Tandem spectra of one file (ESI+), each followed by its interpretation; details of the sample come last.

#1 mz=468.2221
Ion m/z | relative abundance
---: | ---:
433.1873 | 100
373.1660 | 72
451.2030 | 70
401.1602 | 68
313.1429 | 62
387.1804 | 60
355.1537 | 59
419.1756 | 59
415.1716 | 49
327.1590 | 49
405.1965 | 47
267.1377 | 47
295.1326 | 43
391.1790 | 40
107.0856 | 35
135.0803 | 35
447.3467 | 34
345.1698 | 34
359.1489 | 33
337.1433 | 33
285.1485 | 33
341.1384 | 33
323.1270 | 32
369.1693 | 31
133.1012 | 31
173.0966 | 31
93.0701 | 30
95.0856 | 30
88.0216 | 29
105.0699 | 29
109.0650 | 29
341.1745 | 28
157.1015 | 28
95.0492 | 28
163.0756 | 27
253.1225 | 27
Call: Likely formula C23H30O9 ([M+NH4]+, ion C23H34NO9+). (p = 0.95). Elutes at 407 s.
Fragment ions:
- m/z 433.1873 C23H29O8+ (H2O + NH3 lost)
- m/z 401.1602 C22H25O7+ (CH9NO2 lost)
- m/z 387.1804 C22H27O6+ (CH7NO3 lost)
- m/z 373.1660 C21H25O6+ (C2H9NO3 lost)
- m/z 369.1693 C22H25O5+ (CH9NO4 lost)
- m/z 359.1489 C20H23O6+
- m/z 355.1537 C21H23O5+
- m/z 345.1698 C20H25O5+
- m/z 341.1745 C21H25O4+
- m/z 341.1384 C20H21O5+
- m/z 337.1433 C21H21O4+
- m/z 327.1590 C20H23O4+
- m/z 285.1485 C18H21O3+
- m/z 253.1225 C17H17O2+
- m/z 173.0966 C12H13O+
- m/z 163.0756 C10H11O2+
- m/z 157.1015 C12H13+
- m/z 135.0803 C9H11O+
- m/z 133.1012 C10H13+
- m/z 109.0650 C7H9O+
- m/z 107.0856 C8H11+
- m/z 105.0699 C8H9+
- m/z 95.0856 C7H11+
- m/z 95.0492 C6H7O+
- m/z 93.0701 C7H9+

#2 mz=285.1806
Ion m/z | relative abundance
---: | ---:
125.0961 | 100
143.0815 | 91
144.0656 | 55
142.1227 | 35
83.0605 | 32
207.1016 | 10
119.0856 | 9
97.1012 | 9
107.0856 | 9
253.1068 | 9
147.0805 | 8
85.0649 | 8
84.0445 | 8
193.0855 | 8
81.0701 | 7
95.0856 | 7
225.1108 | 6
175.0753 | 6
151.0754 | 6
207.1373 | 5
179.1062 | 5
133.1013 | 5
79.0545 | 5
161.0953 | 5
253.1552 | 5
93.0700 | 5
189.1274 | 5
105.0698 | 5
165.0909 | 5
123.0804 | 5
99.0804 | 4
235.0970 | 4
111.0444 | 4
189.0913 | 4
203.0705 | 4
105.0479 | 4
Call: Likely formula C14H24N2O4 ([M+H]+, ion C14H25N2O4+). (p = 0.80). Elutes at 408 s.
Fragment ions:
- m/z 253.1552 C13H21N2O3+ (CH4O lost)
- m/z 207.1373 C13H19O2+ (CH6N2O2 lost)
- m/z 207.1016 C12H15O3+ (C2H10N2O lost)
- m/z 193.0855 C11H13O3+ (C3H12N2O lost)
- m/z 189.1274 C13H17O+ (CH8N2O3 lost)
- m/z 189.0913 C12H13O2+ (C2H12N2O2 lost)
- m/z 179.1062 C11H15O2+
- m/z 175.0753 C11H11O2+
- m/z 165.0909 C10H13O2+
- m/z 161.0953 C11H13O+
- m/z 151.0754 C9H11O2+
- m/z 147.0805 C10H11O+
- m/z 144.0656 C6H10NO3+
- m/z 143.0815 C6H11N2O2+
- m/z 142.1227 C8H16NO+
- m/z 133.1013 C10H13+
- m/z 125.0961 C8H13O+
- m/z 123.0804 C8H11O+
- m/z 119.0856 C9H11+
- m/z 111.0444 C6H7O2+
- m/z 107.0856 C8H11+
- m/z 105.0698 C8H9+
- m/z 99.0804 C6H11O+
- m/z 97.1012 C7H13+
- m/z 95.0856 C7H11+
- m/z 93.0700 C7H9+
- m/z 84.0445 C4H6NO+
- m/z 83.0605 C4H7N2+
- m/z 81.0701 C6H9+
- m/z 79.0545 C6H7+
Possible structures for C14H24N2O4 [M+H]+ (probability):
- 10% CCCCCC=CC(=O)NC(CCC(N)=O)C(=O)OC (in silico)
- 90% something else

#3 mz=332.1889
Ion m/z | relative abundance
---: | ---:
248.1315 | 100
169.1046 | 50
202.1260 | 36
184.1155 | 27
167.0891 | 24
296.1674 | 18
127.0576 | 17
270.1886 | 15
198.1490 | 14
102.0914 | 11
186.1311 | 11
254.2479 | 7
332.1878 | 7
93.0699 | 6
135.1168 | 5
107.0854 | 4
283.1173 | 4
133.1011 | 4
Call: Composition C16H30NO4S+; not identified further. (p = 0.97). Elutes at 410 s.
Fragment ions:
- m/z 332.1878 C16H30NO4S+ (precursor)
- m/z 296.1674 C16H26NO2S+ (2 H2O lost)
- m/z 270.1886 C15H28NOS+ (CH2O3 lost)
- m/z 248.1315 C11H22NO3S+ (C5H8O lost)
- m/z 202.1260 C10H20NOS+
- m/z 198.1490 C11H20NO2+
- m/z 186.1311 C10H20NS+
- m/z 184.1155 C10H18NS+
- m/z 169.1046 C10H17S+
- m/z 167.0891 C10H15S+
- m/z 135.1168 C10H15+
- m/z 133.1011 C10H13+
- m/z 127.0576 C7H11S+
- m/z 107.0854 C8H11+
- m/z 102.0914 C5H12NO+
- m/z 93.0699 C7H9+

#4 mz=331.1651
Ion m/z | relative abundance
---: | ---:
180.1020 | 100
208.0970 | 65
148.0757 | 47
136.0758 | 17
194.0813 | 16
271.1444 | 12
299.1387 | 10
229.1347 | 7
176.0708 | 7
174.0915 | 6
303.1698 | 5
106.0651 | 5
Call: Composition C18H23N2O4+; not identified further. (p = 1.00). Elutes at 416 s.
Fragment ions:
- m/z 303.1698 C17H23N2O3+ (CO lost)
- m/z 299.1387 C17H19N2O3+ (CH4O lost)
- m/z 271.1444 C16H19N2O2+ (C2H4O2 lost)
- m/z 229.1347 C14H17N2O+
- m/z 208.0970 C11H14NO3+
- m/z 194.0813 C10H12NO3+
- m/z 180.1020 C10H14NO2+
- m/z 176.0708 C10H10NO2+
- m/z 174.0915 C11H12NO+
- m/z 148.0757 C9H10NO+
- m/z 136.0758 C8H10NO+
- m/z 106.0651 C7H8N+

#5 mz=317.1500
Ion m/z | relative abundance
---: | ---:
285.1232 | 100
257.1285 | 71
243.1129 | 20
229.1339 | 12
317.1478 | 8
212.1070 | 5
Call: Composition C17H21N2O4+; not identified further. (p = 0.99). Elutes at 420 s.
Fragment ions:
- m/z 317.1478 C17H21N2O4+ (precursor)
- m/z 285.1232 C16H17N2O3+ (CH4O lost)
- m/z 257.1285 C15H17N2O2+ (C2H4O2 lost)
- m/z 243.1129 C14H15N2O2+ (C3H6O2 lost)
- m/z 229.1339 C14H17N2O+ (C3H4O3 lost)
- m/z 212.1070 C14H14NO+

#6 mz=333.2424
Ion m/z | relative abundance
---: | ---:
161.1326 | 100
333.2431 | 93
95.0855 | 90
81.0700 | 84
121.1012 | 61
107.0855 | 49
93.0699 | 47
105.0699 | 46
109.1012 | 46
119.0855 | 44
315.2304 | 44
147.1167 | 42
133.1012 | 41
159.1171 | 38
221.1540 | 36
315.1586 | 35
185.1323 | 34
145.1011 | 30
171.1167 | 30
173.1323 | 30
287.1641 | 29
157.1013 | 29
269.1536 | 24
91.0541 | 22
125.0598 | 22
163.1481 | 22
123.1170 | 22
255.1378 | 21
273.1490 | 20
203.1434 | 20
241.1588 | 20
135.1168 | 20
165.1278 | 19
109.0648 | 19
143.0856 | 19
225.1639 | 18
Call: Level 3: related to the [M+H-H2O]+ ion of a known compound, CC(C=O)=CCCC(C)C1CCC(C)C12CC=C(C)C(O)C2, with +CH2O2 (+46.0055 Da). That gives C21H33O3+. The link is tentative. Elutes at 423 s.
Fragment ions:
- m/z 333.2431 C21H33O3+ (precursor)
- m/z 221.1540 C14H21O2+
- m/z 185.1323 C14H17+
- m/z 173.1323 C13H17+
- m/z 171.1167 C13H15+
- m/z 163.1481 C12H19+
- m/z 161.1326 C12H17+
- m/z 159.1171 C12H15+
- m/z 157.1013 C12H13+
- m/z 147.1167 C11H15+
- m/z 145.1011 C11H13+
- m/z 143.0856 C11H11+
- m/z 135.1168 C10H15+
- m/z 133.1012 C10H13+
- m/z 125.0598 C7H9O2+
- m/z 123.1170 C9H15+
- m/z 121.1012 C9H13+
- m/z 119.0855 C9H11+
- m/z 109.1012 C8H13+
- m/z 107.0855 C8H11+
- m/z 105.0699 C8H9+
- m/z 95.0855 C7H11+
- m/z 93.0699 C7H9+
- m/z 91.0541 C7H7+
- m/z 81.0700 C6H9+

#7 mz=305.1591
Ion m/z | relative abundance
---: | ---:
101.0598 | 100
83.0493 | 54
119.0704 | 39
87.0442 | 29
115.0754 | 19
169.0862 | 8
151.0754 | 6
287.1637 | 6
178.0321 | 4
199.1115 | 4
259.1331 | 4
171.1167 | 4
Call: Likely formula C14H24O7 ([M+H]+, ion C14H25O7+). (p = 0.97). Elutes at 425 s.
Fragment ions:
- m/z 171.1167 C13H15+
- m/z 169.0862 C9H13O3+
- m/z 151.0754 C9H11O2+
- m/z 119.0704 C5H11O3+
- m/z 115.0754 C6H11O2+
- m/z 101.0598 C5H9O2+
- m/z 87.0442 C4H7O2+
- m/z 83.0493 C5H7O+

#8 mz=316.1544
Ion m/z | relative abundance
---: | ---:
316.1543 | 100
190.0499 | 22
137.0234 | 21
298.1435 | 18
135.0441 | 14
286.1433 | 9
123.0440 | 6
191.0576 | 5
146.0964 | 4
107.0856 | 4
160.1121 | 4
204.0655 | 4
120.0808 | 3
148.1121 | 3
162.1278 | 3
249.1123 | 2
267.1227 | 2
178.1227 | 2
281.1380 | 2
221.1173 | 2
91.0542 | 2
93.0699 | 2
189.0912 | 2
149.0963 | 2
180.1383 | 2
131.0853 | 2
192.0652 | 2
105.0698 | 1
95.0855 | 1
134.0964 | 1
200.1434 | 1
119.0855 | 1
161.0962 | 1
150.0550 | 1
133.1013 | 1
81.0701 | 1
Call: Composition C18H22NO4+; not identified further. (p = 1.00). Elutes at 426 s.
Fragment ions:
- m/z 316.1543 C18H22NO4+ (precursor)
- m/z 298.1435 C18H20NO3+ (H2O lost)
- m/z 286.1433 C17H20NO3+ (CH2O lost)
- m/z 249.1123 C14H17O4+ (C4H5N lost)
- m/z 221.1173 C13H17O3+ (C5H5NO lost)
- m/z 204.0655 C11H10NO3+
- m/z 200.1434 C14H18N+
- m/z 192.0652 C10H10NO3+
- m/z 191.0576 C10H9NO3+•
- m/z 190.0499 C10H8NO3+
- m/z 189.0912 C12H13O2+
- m/z 180.1383 C11H18NO+
- m/z 178.1227 C11H16NO+
- m/z 162.1278 C11H16N+
- m/z 161.0962 C11H13O+
- m/z 160.1121 C11H14N+
- m/z 150.0550 C8H8NO2+
- m/z 149.0963 C10H13O+
- m/z 148.1121 C10H14N+
- m/z 146.0964 C10H12N+
- m/z 137.0234 C7H5O3+
- m/z 135.0441 C8H7O2+
- m/z 134.0964 C9H12N+
- m/z 133.1013 C10H13+
- m/z 131.0853 C10H11+
- m/z 123.0440 C7H7O2+
- m/z 120.0808 C8H10N+
- m/z 119.0855 C9H11+
- m/z 107.0856 C8H11+
- m/z 105.0698 C8H9+
- m/z 95.0855 C7H11+
- m/z 93.0699 C7H9+
- m/z 91.0542 C7H7+
- m/z 81.0701 C6H9+

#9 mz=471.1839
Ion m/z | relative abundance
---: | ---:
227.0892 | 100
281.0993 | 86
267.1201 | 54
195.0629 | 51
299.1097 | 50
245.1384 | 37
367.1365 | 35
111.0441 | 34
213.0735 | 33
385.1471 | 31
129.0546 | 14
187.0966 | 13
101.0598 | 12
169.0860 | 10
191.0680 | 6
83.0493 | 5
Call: Likely formula C20H32O11 ([M+Na]+, ion C20H32NaO11+). (p = 0.99). Elutes at 432 s.
Fragment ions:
- m/z 385.1471 C16H26NaO9+ (C4H6O2 lost)
- m/z 367.1365 C16H24NaO8+
- m/z 299.1097 C12H20NaO7+
- m/z 281.0993 C12H18NaO6+
- m/z 267.1201 C12H20NaO5+
- m/z 245.1384 C12H21O5+
- m/z 227.0892 C9H16NaO5+
- m/z 213.0735 C8H14NaO5+
- m/z 195.0629 C8H12NaO4+
- m/z 191.0680 C9H12NaO3+
- m/z 187.0966 C9H15O4+
- m/z 169.0860 C9H13O3+
- m/z 129.0546 C6H9O3+
- m/z 111.0441 C6H7O2+
- m/z 101.0598 C5H9O2+
- m/z 83.0493 C5H7O+
Possible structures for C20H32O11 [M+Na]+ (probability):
- 48% CC(O)CC(=O)OC(C)CC(=O)OC(C)CC(=O)OC(C)CC(=O)OC(C)CC(=O)O
- 52% something else

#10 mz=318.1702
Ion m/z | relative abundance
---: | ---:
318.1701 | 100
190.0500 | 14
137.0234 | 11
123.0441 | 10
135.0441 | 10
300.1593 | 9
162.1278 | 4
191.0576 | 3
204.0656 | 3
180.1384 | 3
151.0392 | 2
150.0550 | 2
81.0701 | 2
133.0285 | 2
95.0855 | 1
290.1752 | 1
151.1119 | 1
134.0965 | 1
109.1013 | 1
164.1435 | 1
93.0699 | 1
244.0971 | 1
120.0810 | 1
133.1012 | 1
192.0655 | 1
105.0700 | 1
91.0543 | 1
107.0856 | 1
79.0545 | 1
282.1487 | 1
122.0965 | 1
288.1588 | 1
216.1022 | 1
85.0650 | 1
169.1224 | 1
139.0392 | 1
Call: Composition C18H24NO4+; not identified further. (p = 0.99). Elutes at 441 s.
Fragment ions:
- m/z 318.1701 C18H24NO4+ (precursor)
- m/z 300.1593 C18H22NO3+ (H2O lost)
- m/z 290.1752 C17H24NO3+ (CO lost)
- m/z 288.1588 C17H22NO3+ (CH2O lost)
- m/z 282.1487 C18H20NO2+ (2 H2O lost)
- m/z 244.0971 C14H14NO3+ (C4H10O lost)
- m/z 216.1022 C13H14NO2+
- m/z 204.0656 C11H10NO3+
- m/z 192.0655 C10H10NO3+
- m/z 191.0576 C10H9NO3+•
- m/z 190.0500 C10H8NO3+
- m/z 180.1384 C11H18NO+
- m/z 169.1224 C10H17O2+
- m/z 164.1435 C11H18N+
- m/z 162.1278 C11H16N+
- m/z 151.1119 C10H15O+
- m/z 151.0392 C8H7O3+
- m/z 150.0550 C8H8NO2+
- m/z 139.0392 C7H7O3+
- m/z 137.0234 C7H5O3+
- m/z 135.0441 C8H7O2+
- m/z 134.0965 C9H12N+
- m/z 133.1012 C10H13+
- m/z 133.0285 C8H5O2+
- m/z 123.0441 C7H7O2+
- m/z 122.0965 C8H12N+
- m/z 120.0810 C8H10N+
- m/z 109.1013 C8H13+
- m/z 107.0856 C8H11+
- m/z 105.0700 C8H9+
- m/z 95.0855 C7H11+
- m/z 93.0699 C7H9+
- m/z 91.0543 C7H7+
- m/z 85.0650 C5H9O+
- m/z 81.0701 C6H9+
- m/z 79.0545 C6H7+

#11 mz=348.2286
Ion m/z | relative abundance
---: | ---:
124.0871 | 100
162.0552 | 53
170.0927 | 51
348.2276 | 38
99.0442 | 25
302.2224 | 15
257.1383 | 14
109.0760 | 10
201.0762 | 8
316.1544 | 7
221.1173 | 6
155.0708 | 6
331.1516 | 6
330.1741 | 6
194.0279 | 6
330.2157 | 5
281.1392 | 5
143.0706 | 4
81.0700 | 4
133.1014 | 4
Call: Likely formula C19H29N3O3 ([M+H]+, ion C19H30N3O3+). (p = 0.78). Elutes at 441 s.
Fragment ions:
- m/z 348.2276 C19H30N3O3+ (precursor)
- m/z 302.2224 C18H28N3O+ (CH2O2 lost)
- m/z 221.1173 C13H17O3+
- m/z 170.0927 C7H12N3O2+
- m/z 162.0552 C9H8NO2+
- m/z 155.0708 C8H11O3+
- m/z 143.0706 C7H11O3+
- m/z 133.1014 C10H13+
- m/z 124.0871 C6H10N3+
- m/z 109.0760 C6H9N2+
- m/z 99.0442 C5H7O2+
- m/z 81.0700 C6H9+

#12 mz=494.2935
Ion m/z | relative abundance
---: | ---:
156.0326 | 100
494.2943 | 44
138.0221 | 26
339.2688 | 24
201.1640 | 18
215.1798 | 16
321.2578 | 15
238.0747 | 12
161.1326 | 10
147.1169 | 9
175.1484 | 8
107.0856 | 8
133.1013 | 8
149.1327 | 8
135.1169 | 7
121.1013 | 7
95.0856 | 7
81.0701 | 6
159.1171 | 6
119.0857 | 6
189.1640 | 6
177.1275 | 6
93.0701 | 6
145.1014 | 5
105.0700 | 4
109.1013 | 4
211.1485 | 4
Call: Level 3: related to the [M+H-2H2O]+ ion of (((7a,12b)-7,12-dihydroxy-24-oxocholan-24-yl)amino)ethanesulfonic acid, CC(CCC(=O)NCCS(=O)(=O)O)C1CCC2C3C(O)CC4CCCCC4(C)C3CC(O)C12C, with +CH2O (+30.0106 Da). Ion formula C27H44NO5S+. The link is tentative. Elutes at 451 s.
Fragment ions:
- m/z 494.2943 C27H44NO5S+ (precursor)
- m/z 339.2688 C24H35O+
- m/z 321.2578 C24H33+
- m/z 238.0747 C8H16NO5S+
- m/z 215.1798 C16H23+
- m/z 211.1485 C16H19+
- m/z 201.1640 C15H21+
- m/z 189.1640 C14H21+
- m/z 177.1275 C12H17O+
- m/z 175.1484 C13H19+
- m/z 161.1326 C12H17+
- m/z 159.1171 C12H15+
- m/z 156.0326 C3H10NO4S+
- m/z 149.1327 C11H17+
- m/z 147.1169 C11H15+
- m/z 145.1014 C11H13+
- m/z 138.0221 C3H8NO3S+
- m/z 135.1169 C10H15+
- m/z 133.1013 C10H13+
- m/z 121.1013 C9H13+
- m/z 119.0857 C9H11+
- m/z 109.1013 C8H13+
- m/z 107.0856 C8H11+
- m/z 105.0700 C8H9+
- m/z 95.0856 C7H11+
- m/z 93.0701 C7H9+
- m/z 81.0701 C6H9+

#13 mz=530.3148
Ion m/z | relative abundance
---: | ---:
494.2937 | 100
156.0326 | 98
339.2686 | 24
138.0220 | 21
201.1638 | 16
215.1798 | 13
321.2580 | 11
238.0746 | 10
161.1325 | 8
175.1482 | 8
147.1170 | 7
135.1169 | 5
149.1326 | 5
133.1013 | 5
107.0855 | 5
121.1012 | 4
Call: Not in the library, but it fragments like a known compound (CC(CCC(=O)NC(CCS(=O)(=O)O)C(=O)O)C1CCC2C3C(O)CC4CC(O)CCC4(C)C3CCC12C) offset by -27.9949 = -CO. Formula C27H47NO7S, [M+H]+. The formula is firmer than the structure. Elutes at 452 s.
Fragment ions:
- m/z 494.2937 C27H44NO5S+ (2 H2O lost)
- m/z 339.2686 C24H35O+
- m/z 321.2580 C24H33+
- m/z 238.0746 C8H16NO5S+
- m/z 215.1798 C16H23+
- m/z 201.1638 C15H21+
- m/z 175.1482 C13H19+
- m/z 161.1325 C12H17+
- m/z 156.0326 C3H10NO4S+
- m/z 149.1326 C11H17+
- m/z 147.1170 C11H15+
- m/z 138.0220 C3H8NO3S+
- m/z 135.1169 C10H15+
- m/z 133.1013 C10H13+
- m/z 121.1012 C9H13+
- m/z 107.0855 C8H11+

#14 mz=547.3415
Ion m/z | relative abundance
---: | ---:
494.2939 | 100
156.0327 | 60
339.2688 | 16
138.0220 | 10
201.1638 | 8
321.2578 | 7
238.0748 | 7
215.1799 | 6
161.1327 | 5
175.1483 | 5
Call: Level 3: related to the [M+NH4]+ ion of Taurochenodeoxycholic acid, CC(CCC(=O)NCCS(=O)(=O)O)C1CCC2C3C(O)CC4CC(O)CCC4(C)C3CCC12C, with +CH2O (+30.0106 Da). Formula C27H47NO7S, [M+NH4]+. Elutes at 452 s.
Fragment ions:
- m/z 494.2939 C27H44NO5S+ (2 H2O + NH3 lost)
- m/z 339.2688 C24H35O+
- m/z 238.0748 C8H16NO5S+
- m/z 215.1799 C16H23+
- m/z 201.1638 C15H21+
- m/z 175.1483 C13H19+
- m/z 161.1327 C12H17+
- m/z 156.0327 C3H10NO4S+
- m/z 138.0220 C3H8NO3S+

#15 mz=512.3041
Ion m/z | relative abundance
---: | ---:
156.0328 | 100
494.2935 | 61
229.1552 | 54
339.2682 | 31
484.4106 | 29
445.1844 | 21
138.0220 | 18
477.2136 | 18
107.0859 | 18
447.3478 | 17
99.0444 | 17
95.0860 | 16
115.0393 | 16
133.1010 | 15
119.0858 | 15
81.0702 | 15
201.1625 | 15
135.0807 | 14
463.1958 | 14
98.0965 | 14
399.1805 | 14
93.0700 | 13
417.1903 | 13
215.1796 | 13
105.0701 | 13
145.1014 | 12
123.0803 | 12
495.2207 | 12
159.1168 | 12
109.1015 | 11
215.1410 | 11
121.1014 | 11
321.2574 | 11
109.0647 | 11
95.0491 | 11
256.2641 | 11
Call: Composition C27H46NO6S+; not identified further. Class: Steroids and steroid derivatives. (p = 0.93). Elutes at 453 s.
Fragment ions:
- m/z 494.2935 C27H44NO5S+ (H2O lost)
- m/z 339.2682 C24H35O+
- m/z 321.2574 C24H33+
- m/z 256.2641 C16H34NO+
- m/z 215.1796 C16H23+
- m/z 159.1168 C12H15+
- m/z 156.0328 C3H10NO4S+
- m/z 145.1014 C11H13+
- m/z 138.0220 C3H8NO3S+
- m/z 135.0807 C9H11O+
- m/z 133.1010 C10H13+
- m/z 123.0803 C8H11O+
- m/z 121.1014 C9H13+
- m/z 119.0858 C9H11+
- m/z 115.0393 C5H7O3+
- m/z 109.1015 C8H13+
- m/z 109.0647 C7H9O+
- m/z 107.0859 C8H11+
- m/z 105.0701 C8H9+
- m/z 99.0444 C5H7O2+
- m/z 98.0965 C6H12N+
- m/z 95.0860 C7H11+
- m/z 95.0491 C6H7O+
- m/z 93.0700 C7H9+
- m/z 81.0702 C6H9+

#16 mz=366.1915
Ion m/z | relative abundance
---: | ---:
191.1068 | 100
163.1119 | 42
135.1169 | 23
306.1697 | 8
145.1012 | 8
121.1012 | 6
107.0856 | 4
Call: Composition C19H28NO6+; not identified further. (p = 1.00). Elutes at 459 s.
Fragment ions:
- m/z 306.1697 C17H24NO4+ (C2H4O2 lost)
- m/z 191.1068 C12H15O2+
- m/z 163.1119 C11H15O+
- m/z 145.1012 C11H13+
- m/z 135.1169 C10H15+
- m/z 121.1012 C9H13+
- m/z 107.0856 C8H11+

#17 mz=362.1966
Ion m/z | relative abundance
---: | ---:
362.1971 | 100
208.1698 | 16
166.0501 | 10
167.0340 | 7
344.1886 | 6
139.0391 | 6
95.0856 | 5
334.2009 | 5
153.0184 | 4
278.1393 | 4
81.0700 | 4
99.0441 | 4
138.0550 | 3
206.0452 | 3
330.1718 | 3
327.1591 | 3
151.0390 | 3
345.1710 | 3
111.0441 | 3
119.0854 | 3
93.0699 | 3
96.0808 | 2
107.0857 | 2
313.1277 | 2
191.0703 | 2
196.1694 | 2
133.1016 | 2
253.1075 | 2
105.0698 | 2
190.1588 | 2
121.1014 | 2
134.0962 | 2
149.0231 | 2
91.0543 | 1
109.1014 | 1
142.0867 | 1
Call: Composition C20H28NO5+; not identified further. (p = 0.96). Elutes at 462 s.
Fragment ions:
- m/z 362.1971 C20H28NO5+ (precursor)
- m/z 345.1710 C20H25O5+ (NH3 lost)
- m/z 334.2009 C19H28NO4+ (CO lost)
- m/z 327.1591 C20H23O4+ (H2O + NH3 lost)
- m/z 278.1393 C15H20NO4+ (C5H8O lost)
- m/z 253.1075 C13H17O5+
- m/z 208.1698 C13H22NO+
- m/z 206.0452 C10H8NO4+
- m/z 196.1694 C12H22NO+
- m/z 191.0703 C11H11O3+
- m/z 190.1588 C13H20N+
- m/z 167.0340 C8H7O4+
- m/z 166.0501 C8H8NO3+
- m/z 153.0184 C7H5O4+
- m/z 151.0390 C8H7O3+
- m/z 149.0231 C8H5O3+
- m/z 142.0867 C7H12NO2+
- m/z 139.0391 C7H7O3+
- m/z 138.0550 C7H8NO2+
- m/z 134.0962 C9H12N+
- m/z 133.1016 C10H13+
- m/z 121.1014 C9H13+
- m/z 119.0854 C9H11+
- m/z 111.0441 C6H7O2+
- m/z 109.1014 C8H13+
- m/z 107.0857 C8H11+
- m/z 105.0698 C8H9+
- m/z 99.0441 C5H7O2+
- m/z 96.0808 C6H10N+
- m/z 95.0856 C7H11+
- m/z 93.0699 C7H9+
- m/z 91.0543 C7H7+
- m/z 81.0700 C6H9+

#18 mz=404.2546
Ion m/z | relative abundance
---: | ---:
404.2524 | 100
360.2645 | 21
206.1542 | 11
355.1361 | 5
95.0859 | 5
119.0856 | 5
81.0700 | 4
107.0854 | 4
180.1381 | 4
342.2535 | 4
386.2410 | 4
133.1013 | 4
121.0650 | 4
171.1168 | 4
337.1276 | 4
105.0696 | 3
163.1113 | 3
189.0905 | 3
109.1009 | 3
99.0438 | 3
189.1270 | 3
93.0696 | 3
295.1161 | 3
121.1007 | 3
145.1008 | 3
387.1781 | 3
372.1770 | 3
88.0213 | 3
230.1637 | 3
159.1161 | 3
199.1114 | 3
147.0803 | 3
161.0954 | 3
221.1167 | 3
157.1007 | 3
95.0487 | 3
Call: Likely formula C22H33N3O4 ([M+H]+, ion C22H34N3O4+). (p = 0.83). Elutes at 471 s.
Fragment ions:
- m/z 404.2524 C22H34N3O4+ (precursor)
- m/z 360.2645 C21H34N3O2+ (CO2 lost)
- m/z 342.2535 C21H32N3O+ (CH2O3 lost)
- m/z 221.1167 C13H17O3+
- m/z 206.1542 C13H20NO+
- m/z 199.1114 C14H15O+
- m/z 189.1270 C13H17O+
- m/z 189.0905 C12H13O2+
- m/z 180.1381 C11H18NO+
- m/z 171.1168 C13H15+
- m/z 163.1113 C11H15O+
- m/z 161.0954 C11H13O+
- m/z 159.1161 C12H15+
- m/z 157.1007 C12H13+
- m/z 147.0803 C10H11O+
- m/z 145.1008 C11H13+
- m/z 133.1013 C10H13+
- m/z 121.1007 C9H13+
- m/z 121.0650 C8H9O+
- m/z 119.0856 C9H11+
- m/z 109.1009 C8H13+
- m/z 107.0854 C8H11+
- m/z 105.0696 C8H9+
- m/z 99.0438 C5H7O2+
- m/z 95.0859 C7H11+
- m/z 95.0487 C6H7O+
- m/z 93.0696 C7H9+
- m/z 81.0700 C6H9+

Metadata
Source given for the study: environmental samples
Instrument: Q Exactive
Material: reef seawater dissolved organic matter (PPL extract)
Setting: coral reef, Moorea
Extract: solid-phase extraction (PPL)
Data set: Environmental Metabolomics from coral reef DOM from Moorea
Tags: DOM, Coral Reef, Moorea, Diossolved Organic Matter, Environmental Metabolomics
